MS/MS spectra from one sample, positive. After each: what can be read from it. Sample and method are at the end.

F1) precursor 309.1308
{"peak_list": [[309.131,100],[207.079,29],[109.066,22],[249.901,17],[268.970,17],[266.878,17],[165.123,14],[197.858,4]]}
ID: Likely formula C14H22O6 ([M+Na]+, ion C14H22NaO6+). This ion alone may not settle the call. Elutes at 4.6 min.
Peak assignments: 309.131 C14H22NaO6+ (precursor); 165.123 C9H18NaO+; 109.066 C7H9O+

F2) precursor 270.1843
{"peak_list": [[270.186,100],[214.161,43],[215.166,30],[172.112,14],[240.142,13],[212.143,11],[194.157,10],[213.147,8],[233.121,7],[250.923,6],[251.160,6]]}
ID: Likely formula C18H23NO ([M+H]+, ion C18H24NO+). Elutes at 6.4 min.
Peak assignments: 270.186 C18H24NO+ (precursor); 214.161 C15H20N+ (C3H4O lost); 212.143 C15H18N+ (C3H6O lost); 172.112 C12H14N+ (C6H10O lost)

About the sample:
Source given for the study: Homo sapiens
Instrument: maXis
Run details: material: shirt swab; time: Week 8; method: reverse phase C18, positive ESI, Maxis Impact II
Project: Lululemon clothes study
Tags: clothes, beauty
